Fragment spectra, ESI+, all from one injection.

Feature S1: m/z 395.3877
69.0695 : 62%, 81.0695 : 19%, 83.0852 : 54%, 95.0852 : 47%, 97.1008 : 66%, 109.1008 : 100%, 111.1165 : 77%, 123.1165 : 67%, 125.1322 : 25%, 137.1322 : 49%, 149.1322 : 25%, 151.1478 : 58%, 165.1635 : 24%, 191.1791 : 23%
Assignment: Ion C26H51O2+, likely [M+H]+ of C26H50O2; structure open. RT = 677 s.
Fragment ions: 69.0695 C5H9+; 81.0695 C6H9+; 83.0852 C6H11+; 95.0852 C7H11+; 97.1008 C7H13+; 109.1008 C8H13+; 111.1165 C8H15+; 123.1165 C9H15+; 125.1322 C9H17+; 137.1322 C10H17+; 149.1322 C11H17+; 151.1478 C11H19+; 165.1635 C12H21+; 191.1791 C14H23+

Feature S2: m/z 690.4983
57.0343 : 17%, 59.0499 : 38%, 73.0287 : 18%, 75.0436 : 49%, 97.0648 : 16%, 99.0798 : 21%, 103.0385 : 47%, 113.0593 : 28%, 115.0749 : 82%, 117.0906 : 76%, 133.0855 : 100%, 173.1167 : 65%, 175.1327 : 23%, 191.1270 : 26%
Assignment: Ion C33H72NO13+, likely [M+NH4]+ of C33H68O13; structure open. RT = 450 s.
Fragment ions: 57.0343 C3H5O+; 59.0499 C3H7O+; 73.0287 C3H5O2+; 75.0436 C3H7O2+; 97.0648 C6H9O+; 99.0798 C6H11O+; 103.0385 C4H7O3+; 113.0593 C6H9O2+; 115.0749 C6H11O2+; 117.0906 C6H13O2+; 133.0855 C6H13O3+; 173.1167 C9H17O3+; 175.1327 C9H19O3+; 191.1270 C9H19O4+

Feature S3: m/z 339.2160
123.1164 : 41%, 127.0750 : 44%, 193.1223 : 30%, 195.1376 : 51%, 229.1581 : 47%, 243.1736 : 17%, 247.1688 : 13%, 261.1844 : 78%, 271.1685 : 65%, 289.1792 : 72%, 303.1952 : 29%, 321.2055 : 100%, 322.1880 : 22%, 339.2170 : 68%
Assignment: Composition C19H31O5+; not identified further. RT = 555 s.
Fragment ions: 123.1164 C9H15+; 127.0750 C7H11O2+; 193.1223 C12H17O2+; 195.1376 C12H19O2+; 229.1581 C16H21O+; 243.1736 C17H23O+; 247.1688 C16H23O2+; 261.1844 C17H25O2+; 271.1685 C18H23O2+; 289.1792 C18H25O3+; 303.1952 C19H27O3+; 321.2055 C19H29O4+; 339.2170 precursor

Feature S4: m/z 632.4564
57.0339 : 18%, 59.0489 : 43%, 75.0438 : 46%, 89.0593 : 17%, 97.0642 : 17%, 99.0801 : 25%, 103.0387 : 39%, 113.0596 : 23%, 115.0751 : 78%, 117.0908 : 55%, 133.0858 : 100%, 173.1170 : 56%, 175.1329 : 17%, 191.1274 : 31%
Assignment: Ion C30H66NO12+, likely [M+NH4]+ of C30H62O12; structure open. RT = 418 s.
Fragment ions: 57.0339 C3H5O+; 59.0489 C3H7O+; 75.0438 C3H7O2+; 89.0593 C4H9O2+; 97.0642 C6H9O+; 99.0801 C6H11O+; 103.0387 C4H7O3+; 113.0596 C6H9O2+; 115.0751 C6H11O2+; 117.0908 C6H13O2+; 133.0858 C6H13O3+; 173.1170 C9H17O3+; 175.1329 C9H19O3+; 191.1274 C9H19O4+

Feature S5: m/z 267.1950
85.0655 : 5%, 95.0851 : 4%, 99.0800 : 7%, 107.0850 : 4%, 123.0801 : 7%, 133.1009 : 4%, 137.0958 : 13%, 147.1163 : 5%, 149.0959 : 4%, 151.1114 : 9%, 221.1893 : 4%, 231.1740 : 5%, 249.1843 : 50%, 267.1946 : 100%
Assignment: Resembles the [M+H]+ spectrum of FA 18:2;O (m/z 297.2424); the precursor differs by -C2H6. So [M+H]+ of C16H26O3. The formula is firmer than the structure. RT = 488 s.
Fragment ions: 95.0851 C7H11+; 99.0800 C6H11O+; 107.0850 C8H11+; 123.0801 C8H11O+; 133.1009 C10H13+; 137.0958 C9H13O+; 147.1163 C11H15+; 149.0959 C10H13O+; 151.1114 C10H15O+; 221.1893 C15H25O+; 231.1740 C16H23O+; 249.1843 C16H25O2+; 267.1946 precursor

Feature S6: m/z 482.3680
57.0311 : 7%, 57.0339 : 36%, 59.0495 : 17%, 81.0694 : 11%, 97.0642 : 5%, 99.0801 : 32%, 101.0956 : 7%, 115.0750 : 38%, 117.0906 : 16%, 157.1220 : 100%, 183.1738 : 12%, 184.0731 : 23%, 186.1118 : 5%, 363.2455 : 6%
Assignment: Ion C24H52NO8+, likely [M+NH4]+ of C24H48O8; structure open. Class: Organooxygen compounds. RT = 529 s.
Ranked candidates for C24H48O8 [M+NH4]+: 0.15 C=CCOCC(C)OCC(C)OCC(C)OCC(C)OCC(C)OCC(C)OCC(C)O (in silico); 0.06 C=CCOC(C)COC(C)COC(C)COC(C)COC(C)COC(C)COC(C)CO (in silico); 0.79 not listed
Fragment ions: 57.0339 C3H5O+; 59.0495 C3H7O+; 81.0694 C6H9+; 97.0642 C6H9O+; 99.0801 C6H11O+; 101.0956 C6H13O+; 115.0750 C6H11O2+; 117.0906 C6H13O2+; 157.1220 C9H17O2+; 183.1738 C12H23O+; 184.0731 C9H12O4+•; 186.1118 C9H16NO3+

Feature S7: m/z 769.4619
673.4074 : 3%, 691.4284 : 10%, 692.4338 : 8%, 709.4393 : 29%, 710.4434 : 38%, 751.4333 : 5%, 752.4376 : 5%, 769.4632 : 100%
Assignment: Not annotated. RT = 486 s

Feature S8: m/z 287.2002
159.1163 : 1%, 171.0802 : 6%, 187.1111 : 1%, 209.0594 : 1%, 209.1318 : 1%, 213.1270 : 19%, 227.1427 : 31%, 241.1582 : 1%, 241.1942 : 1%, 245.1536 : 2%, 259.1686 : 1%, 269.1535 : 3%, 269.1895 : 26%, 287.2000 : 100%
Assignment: Composition C19H27O2+; not identified further. RT = 531 s.
Fragment ions: 171.0802 C12H11O+; 213.1270 C15H17O+; 227.1427 C16H19O+; 241.1582 C17H21O+; 241.1942 C18H25+; 245.1536 C16H21O2+; 269.1895 C19H25O+; 287.2000 precursor

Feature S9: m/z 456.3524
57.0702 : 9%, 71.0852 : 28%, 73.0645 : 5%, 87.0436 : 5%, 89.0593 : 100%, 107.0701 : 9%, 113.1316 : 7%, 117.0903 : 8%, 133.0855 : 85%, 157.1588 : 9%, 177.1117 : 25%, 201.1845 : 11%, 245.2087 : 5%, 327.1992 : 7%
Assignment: Ion C22H50NO8+, likely [M+NH4]+ of C22H46O8; structure open. Class: Organooxygen compounds. RT = 517 s.
Ranked candidates for C22H46O8 [M+NH4]+: 0.47 CCCCCCCCOCCOCCOCCOCCOCCOCCOCCO; 0.09 CCCCC(CC)COCCOCCOCCOCCOCCOCCOCCO; 0.44 not listed
Fragment ions: 57.0702 C4H9+; 71.0852 C5H11+; 73.0645 C4H9O+; 87.0436 C4H7O2+; 89.0593 C4H9O2+; 107.0701 C4H11O3+; 113.1316 C8H17+; 117.0903 C6H13O2+; 133.0855 C6H13O3+; 157.1588 C10H21O+; 177.1117 C8H17O4+; 201.1845 C12H25O2+

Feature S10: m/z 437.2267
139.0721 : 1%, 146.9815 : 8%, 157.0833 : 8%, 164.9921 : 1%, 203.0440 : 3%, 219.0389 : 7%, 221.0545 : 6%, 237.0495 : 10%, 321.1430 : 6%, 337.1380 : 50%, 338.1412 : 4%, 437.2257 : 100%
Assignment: Ion C18H39NaO8P+, likely [M+Na]+ of C18H39O8P; structure open. Class: Organic phosphoric acids and derivatives. RT = 484 s.
Ranked candidates for C18H39O8P [M+Na]+: 0.36 bis(2-butoxyethyl) 2-(4-hydroxybutoxy)ethyl phosphate, CCCCOCCOP(=O)(OCCOCCCC)OCCOCCCCO; 0.25 bis(2-butoxyethyl) 2-(3-hydroxybutoxy)ethyl phosphate, CCCCOCCOP(=O)(OCCOCCCC)OCCOCCC(C)O; 0.04 bis(2-butoxyethyl) 2-(2-hydroxybutoxy)ethyl phosphate, CCCCOCCOP(=O)(OCCOCCCC)OCCOCC(O)CC (in silico); 0.35 not listed
Fragment ions: 146.9815 C2H5NaO4P+; 157.0833 C6H14NaO3+; 203.0440 C6H13NaO4P+; 219.0389 C6H13NaO5P+; 221.0545 C6H15NaO5P+; 237.0495 C6H15NaO6P+; 321.1430 C12H27NaO6P+; 337.1380 C12H27NaO7P+; 437.2257 precursor

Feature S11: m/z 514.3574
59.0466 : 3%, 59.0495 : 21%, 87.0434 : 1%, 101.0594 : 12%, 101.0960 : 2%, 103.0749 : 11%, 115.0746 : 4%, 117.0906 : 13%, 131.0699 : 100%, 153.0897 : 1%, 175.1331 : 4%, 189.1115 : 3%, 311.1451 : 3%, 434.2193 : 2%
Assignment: Ion C24H52NO10+, likely [M+NH4]+ of C24H48O10; structure open. Class: Organooxygen compounds. RT = 433 s.
Ranked candidates for C24H48O10 [M+NH4]+: 0.13 CC(O)COC(C)COC(C)COC(C)COC(C)COC(C)COC(C)COC(C)C(=O)O (in silico); 0.10 CC(O)COC(C)COC(C)COC(C)COC(C)COC(C)COC(C)COCCC(=O)O; 0.04 CC(O)COC(C)COC(C)COC(C)C(=O)OC(C)COC(C)COC(C)COC(C)CO; 0.73 not listed
Fragment ions: 59.0495 C3H7O+; 101.0594 C5H9O2+; 103.0749 C5H11O2+; 117.0906 C6H13O2+; 131.0699 C6H11O3+; 175.1331 C9H19O3+

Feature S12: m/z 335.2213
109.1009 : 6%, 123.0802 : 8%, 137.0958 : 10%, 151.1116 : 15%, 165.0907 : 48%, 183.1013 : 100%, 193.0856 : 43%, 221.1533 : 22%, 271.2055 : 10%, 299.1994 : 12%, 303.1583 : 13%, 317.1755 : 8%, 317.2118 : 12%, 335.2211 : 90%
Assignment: Composition C20H31O4+; not identified further. RT = 440 s.
Fragment ions: 109.1009 C8H13+; 123.0802 C8H11O+; 137.0958 C9H13O+; 151.1116 C10H15O+; 165.0907 C10H13O2+; 183.1013 C10H15O3+; 193.0856 C11H13O3+; 221.1533 C14H21O2+; 271.2055 C19H27O+; 299.1994 C20H27O2+; 335.2211 precursor

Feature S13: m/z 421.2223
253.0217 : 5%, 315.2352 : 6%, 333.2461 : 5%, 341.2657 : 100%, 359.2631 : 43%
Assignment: Ion C18H38NaO7S+, likely [M+Na]+ of C18H38O7S; structure open. Class: Organic sulfuric acids and derivatives. RT = 556 s.
Ranked candidates for C18H38O7S [M+Na]+: 0.48 2-[2-(2-dodecoxyethoxy)ethoxy]ethyl hydrogen sulfate, CCCCCCCCCCCCOCCOCCOCCOS(=O)(=O)O; 0.52 not listed
Fragment ions: 341.2657 C18H38NaO4+

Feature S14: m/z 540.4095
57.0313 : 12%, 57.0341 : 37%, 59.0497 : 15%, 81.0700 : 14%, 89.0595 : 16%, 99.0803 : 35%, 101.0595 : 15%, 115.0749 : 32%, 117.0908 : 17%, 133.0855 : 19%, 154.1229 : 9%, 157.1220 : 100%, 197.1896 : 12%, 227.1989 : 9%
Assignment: Ion C27H58NO9+, likely [M+NH4]+ of C27H54O9; structure open. RT = 552 s.
Ranked candidates for C27H54O9 [M+NH4]+: 0.09 C=CCOCC(C)OCC(C)OCC(C)OCC(C)OCC(C)OCC(C)OCC(C)OCC(C)O (in silico); 0.08 C=CCOC(C)COC(C)COC(C)COC(C)COC(C)COC(C)COC(C)COC(C)CO (in silico); 0.83 not listed
Fragment ions: 57.0341 C3H5O+; 59.0497 C3H7O+; 81.0700 C6H9+; 89.0595 C4H9O2+; 99.0803 C6H11O+; 101.0595 C5H9O2+; 115.0749 C6H11O2+; 117.0908 C6H13O2+; 133.0855 C6H13O3+; 154.1229 C9H16NO+; 157.1220 C9H17O2+; 197.1896 C13H25O+

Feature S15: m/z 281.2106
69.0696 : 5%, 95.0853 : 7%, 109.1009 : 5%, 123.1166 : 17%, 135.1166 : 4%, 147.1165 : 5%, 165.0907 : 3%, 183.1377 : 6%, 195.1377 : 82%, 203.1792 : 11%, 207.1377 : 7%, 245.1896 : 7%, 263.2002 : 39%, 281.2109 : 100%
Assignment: Ion C17H29O3+, likely [M+H]+ of C17H28O3; structure open. RT = 577 s.
Fragment ions: 69.0696 C5H9+; 95.0853 C7H11+; 109.1009 C8H13+; 123.1166 C9H15+; 135.1166 C10H15+; 147.1165 C11H15+; 165.0907 C10H13O2+; 183.1377 C11H19O2+; 195.1377 C12H19O2+; 203.1792 C15H23+; 207.1377 C13H19O2+; 245.1896 C17H25O+; 263.2002 C17H27O2+; 281.2109 precursor

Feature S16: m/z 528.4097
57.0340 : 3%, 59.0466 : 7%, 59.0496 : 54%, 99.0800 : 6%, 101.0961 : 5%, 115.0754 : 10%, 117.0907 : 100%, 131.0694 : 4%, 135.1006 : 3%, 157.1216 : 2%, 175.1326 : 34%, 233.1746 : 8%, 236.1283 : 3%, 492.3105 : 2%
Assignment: Ion C26H58NO9+, likely [M+NH4]+ of C26H54O9; structure open. Class: Organooxygen compounds. RT = 428 s.
Ranked candidates for C26H54O9 [M+NH4]+: 0.39 CCOC(C)COC(C)COC(C)COC(C)COC(C)COC(C)COC(C)COC(C)CO; 0.30 CCOCC(C)OCC(C)OCC(C)OCC(C)OCC(C)OCC(C)OCC(C)OCC(C)O; 0.31 not listed
Fragment ions: 59.0496 C3H7O+; 99.0800 C6H11O+; 101.0961 C6H13O+; 115.0754 C6H11O2+; 117.0907 C6H13O2+; 175.1326 C9H19O3+; 233.1746 C12H25O4+

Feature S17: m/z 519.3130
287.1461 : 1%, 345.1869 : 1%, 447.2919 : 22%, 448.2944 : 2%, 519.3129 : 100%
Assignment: Ion C24H48NaO10+, likely [M+Na]+ of C24H48O10; structure open. RT = 428 s.
Ranked candidates for C24H48O10 [M+Na]+: 0.39 CCCCCCCOCCOCCOCCOCCOCCOCCOCCOCCC(=O)O; 0.06 CC(O)COC(C)COC(C)COC(C)COC(C)COC(C)COC(C)COCCC(=O)O; 0.55 not listed
Fragment ions: 287.1461 C12H24NaO6+; 447.2919 C21H44NaO8+; 519.3129 precursor

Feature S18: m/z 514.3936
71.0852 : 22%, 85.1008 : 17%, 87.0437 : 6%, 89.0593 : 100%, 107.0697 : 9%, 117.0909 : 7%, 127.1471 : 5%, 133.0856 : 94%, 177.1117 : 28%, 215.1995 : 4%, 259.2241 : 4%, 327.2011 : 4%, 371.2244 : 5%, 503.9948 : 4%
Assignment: Ion C25H56NO9+, likely [M+NH4]+ of C25H52O9; structure open. RT = 545 s.
Ranked candidates for C25H52O9 [M+NH4]+: 0.46 CCCCCCCCCOCCOCCOCCOCCOCCOCCOCCOCCO; 0.03 CC(C)CCCCCCOCCOCCOCCOCCOCCOCCOCCOCCO (in silico); 0.51 not listed
Fragment ions: 71.0852 C5H11+; 85.1008 C6H13+; 87.0437 C4H7O2+; 89.0593 C4H9O2+; 107.0697 C4H11O3+; 117.0909 C6H13O2+; 127.1471 C9H19+; 133.0856 C6H13O3+; 177.1117 C8H17O4+; 327.2011 C14H31O8+

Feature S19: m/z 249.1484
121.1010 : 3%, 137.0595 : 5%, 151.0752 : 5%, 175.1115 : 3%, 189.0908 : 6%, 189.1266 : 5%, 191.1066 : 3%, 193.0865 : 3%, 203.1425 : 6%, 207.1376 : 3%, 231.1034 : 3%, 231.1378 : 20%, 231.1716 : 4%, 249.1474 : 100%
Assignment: Composition C15H21O3+; not identified further. RT = 407 s.
Fragment ions: 121.1010 C9H13+; 137.0595 C8H9O2+; 151.0752 C9H11O2+; 175.1115 C12H15O+; 189.0908 C12H13O2+; 189.1266 C13H17O+; 191.1066 C12H15O2+; 193.0865 C11H13O3+; 203.1425 C14H19O+; 207.1376 C13H19O2+; 231.1378 C15H19O2+; 249.1474 precursor

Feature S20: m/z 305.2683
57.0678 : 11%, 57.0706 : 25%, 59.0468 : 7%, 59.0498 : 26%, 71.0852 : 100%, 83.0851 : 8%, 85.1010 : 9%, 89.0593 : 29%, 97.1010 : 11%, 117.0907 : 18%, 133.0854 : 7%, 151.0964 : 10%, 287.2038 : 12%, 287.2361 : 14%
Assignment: Ion C17H37O4+, likely [M+H]+ of C17H36O4; structure open. RT = 589 s.
Ranked candidates for C17H36O4 [M+H]+: 0.09 CCCCC(CC)COCC(C)OCC(C)OCC(C)O; 0.07 2-[2-(2-undecoxyethoxy)ethoxy]ethanol, CCCCCCCCCCCOCCOCCOCCO; 0.06 2-[2-[2-(2-ethylhexoxy)propoxy]propoxy]propan-1-ol, CCCCC(CC)COC(C)COC(C)COC(C)CO; 0.78 not listed
Fragment ions: 57.0706 C4H9+; 59.0498 C3H7O+; 71.0852 C5H11+; 83.0851 C6H11+; 85.1010 C6H13+; 97.1010 C7H13+; 117.0907 C6H13O2+; 151.0964 C6H15O4+

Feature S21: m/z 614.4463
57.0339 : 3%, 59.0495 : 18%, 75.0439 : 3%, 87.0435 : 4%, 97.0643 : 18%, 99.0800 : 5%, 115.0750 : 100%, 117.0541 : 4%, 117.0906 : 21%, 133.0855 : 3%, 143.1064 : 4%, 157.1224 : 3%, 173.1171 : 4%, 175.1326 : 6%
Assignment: Ion C30H64NO11+, likely [M+NH4]+ of C30H60O11; structure open. Class: Organooxygen compounds. RT = 516 s.
Ranked candidates for C30H60O11 [M+NH4]+: 0.13 CC(O)COC(C)COC(C)COC(C)COC(C)COC(C)COC(C)COC(C)COC(C)COCC1CO1 (in silico); 0.87 not listed
Fragment ions: 59.0495 C3H7O+; 97.0643 C6H9O+; 99.0800 C6H11O+; 115.0750 C6H11O2+; 117.0906 C6H13O2+; 143.1064 C8H15O2+; 175.1326 C9H19O3+

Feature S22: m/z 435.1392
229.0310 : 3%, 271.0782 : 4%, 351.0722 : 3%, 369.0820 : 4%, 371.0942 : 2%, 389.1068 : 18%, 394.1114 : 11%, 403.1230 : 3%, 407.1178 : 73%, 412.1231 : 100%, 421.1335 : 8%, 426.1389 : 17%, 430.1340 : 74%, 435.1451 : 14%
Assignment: No annotation. RT = 518 s

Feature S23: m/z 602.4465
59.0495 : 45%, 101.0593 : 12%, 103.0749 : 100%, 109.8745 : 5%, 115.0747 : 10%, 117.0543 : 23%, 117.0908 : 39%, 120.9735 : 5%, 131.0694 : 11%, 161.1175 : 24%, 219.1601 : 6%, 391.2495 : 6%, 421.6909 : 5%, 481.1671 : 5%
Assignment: Ion C29H64NO11+, likely [M+NH4]+ of C29H60O11; structure open. Class: Organooxygen compounds. RT = 471 s.
Ranked candidates for C29H60O11 [M+NH4]+: 0.09 CC(O)COC(C)COC(C)COC(C)COC(C)COC(C)COC(C)COC(C)COC(C)COCCO (in silico); 0.04 CCOCC(O)COC(C)COC(C)COC(C)COC(C)COC(C)COC(C)COC(C)COC(C)CO; 0.87 not listed
Fragment ions: 59.0495 C3H7O+; 101.0593 C5H9O2+; 103.0749 C5H11O2+; 115.0747 C6H11O2+; 117.0543 C5H9O3+; 117.0908 C6H13O2+; 131.0694 C6H11O3+; 161.1175 C8H17O3+

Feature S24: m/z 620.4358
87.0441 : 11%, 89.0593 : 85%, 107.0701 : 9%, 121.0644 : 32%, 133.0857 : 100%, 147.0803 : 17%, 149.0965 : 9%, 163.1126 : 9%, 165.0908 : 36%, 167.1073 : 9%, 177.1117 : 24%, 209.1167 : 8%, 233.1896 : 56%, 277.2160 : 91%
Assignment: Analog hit: Nonoxynol-9 | CCCCCCCCCc1ccc(OCCOCCOCCOCCOCCOCCOCCOCCOCCO)cc1 | [M+NH4]+ | delta -14.0157 | -CH2. Likely C32H58O10, observed as [M+NH4]+. The link is tentative. RT = 572 s.
Fragment ions: 87.0441 C4H7O2+; 89.0593 C4H9O2+; 107.0701 C4H11O3+; 121.0644 C8H9O+; 133.0857 C6H13O3+; 147.0803 C10H11O+; 149.0965 C10H13O+; 165.0908 C10H13O2+; 177.1117 C8H17O4+; 209.1167 C12H17O3+; 233.1896 C16H25O+; 277.2160 C18H29O2+

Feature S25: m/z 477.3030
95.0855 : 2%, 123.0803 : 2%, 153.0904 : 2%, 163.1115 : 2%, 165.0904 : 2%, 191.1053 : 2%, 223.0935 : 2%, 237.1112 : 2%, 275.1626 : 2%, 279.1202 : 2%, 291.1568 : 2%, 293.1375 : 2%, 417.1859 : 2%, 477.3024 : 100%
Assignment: Ion C22H46NaO9+, likely [M+Na]+ of C22H46O9; structure open. Class: Organooxygen compounds. Another ion of the same compound would help confirm this. RT = 443 s.
Fragment ions: 95.0855 C7H11+; 123.0803 C8H11O+; 153.0904 C9H13O2+; 163.1115 C11H15O+; 165.0904 C10H13O2+; 191.1053 C12H15O2+; 237.1112 C13H17O4+; 477.3024 precursor

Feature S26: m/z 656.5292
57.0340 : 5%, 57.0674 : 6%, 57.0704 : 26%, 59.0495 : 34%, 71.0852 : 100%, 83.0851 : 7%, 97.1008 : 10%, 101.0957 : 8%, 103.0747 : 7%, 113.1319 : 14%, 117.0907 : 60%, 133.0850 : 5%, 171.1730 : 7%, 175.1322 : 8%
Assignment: Ion C34H74NO10+, likely [M+NH4]+ of C34H70O10; structure open. Class: Organooxygen compounds. RT = 655 s.
Fragment ions: 57.0340 C3H5O+; 57.0704 C4H9+; 59.0495 C3H7O+; 71.0852 C5H11+; 83.0851 C6H11+; 97.1008 C7H13+; 101.0957 C6H13O+; 103.0747 C5H11O2+; 113.1319 C8H17+; 117.0907 C6H13O2+; 171.1730 C11H23O+; 175.1322 C9H19O3+

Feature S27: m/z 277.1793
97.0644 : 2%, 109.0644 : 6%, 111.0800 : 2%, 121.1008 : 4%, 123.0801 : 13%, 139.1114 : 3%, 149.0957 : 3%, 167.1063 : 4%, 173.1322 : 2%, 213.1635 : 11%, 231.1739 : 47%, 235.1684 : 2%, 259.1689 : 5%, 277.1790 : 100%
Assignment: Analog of Steviol (C=C1CC23CCC4C(C)(C(=O)O)CCCC4(C)C2CCC1(O)C3); mass difference -42.0470, -C3H6. Ion C17H25O3+, neutral C17H24O3. The link is tentative. RT = 417 s.
Fragment ions: 97.0644 C6H9O+; 111.0800 C7H11O+; 121.1008 C9H13+; 123.0801 C8H11O+; 139.1114 C9H15O+; 149.0957 C10H13O+; 173.1322 C13H17+; 213.1635 C16H21+; 231.1739 C16H23O+; 259.1689 C17H23O2+; 277.1790 precursor

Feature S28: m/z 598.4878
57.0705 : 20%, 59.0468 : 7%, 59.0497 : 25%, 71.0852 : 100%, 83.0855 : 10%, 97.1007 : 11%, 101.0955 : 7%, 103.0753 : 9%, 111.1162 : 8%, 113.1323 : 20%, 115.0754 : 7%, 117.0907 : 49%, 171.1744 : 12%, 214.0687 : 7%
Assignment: Ion C31H68NO9+, likely [M+NH4]+ of C31H64O9; structure open. Class: Organooxygen compounds. RT = 644 s.
Fragment ions: 57.0705 C4H9+; 59.0497 C3H7O+; 71.0852 C5H11+; 83.0855 C6H11+; 97.1007 C7H13+; 101.0955 C6H13O+; 103.0753 C5H11O2+; 111.1162 C8H15+; 113.1323 C8H17+; 115.0754 C6H11O2+; 117.0907 C6H13O2+; 171.1744 C11H23O+

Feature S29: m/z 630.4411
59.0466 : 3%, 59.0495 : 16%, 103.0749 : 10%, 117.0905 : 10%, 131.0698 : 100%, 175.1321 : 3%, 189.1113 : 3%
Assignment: Ion C30H64NO12+, likely [M+NH4]+ of C30H60O12; structure open. RT = 498 s.
Ranked candidates for C30H60O12 [M+NH4]+: 0.09 CC(O)COC(C)COC(C)COC(C)COC(C)COC(C)COC(C)COC(C)COC(C)COC(C)C(=O)O (in silico); 0.06 CC(O)COC(C)COC(C)COC(C)COC(C)COC(C)COC(C)COC(C)COC(C)COCCC(=O)O; 0.85 not listed
Fragment ions: 59.0495 C3H7O+; 103.0749 C5H11O2+; 117.0905 C6H13O2+; 131.0698 C6H11O3+

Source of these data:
Source given for the study: environmental samples
MS platform: LTQ Orbitrap Elite
Method: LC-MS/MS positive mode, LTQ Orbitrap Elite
Site: Border Field
Latitude and longitude as deposited: 32.54 N, 117.12 W
Material: aerosol
Setting: coastal air
Dataset: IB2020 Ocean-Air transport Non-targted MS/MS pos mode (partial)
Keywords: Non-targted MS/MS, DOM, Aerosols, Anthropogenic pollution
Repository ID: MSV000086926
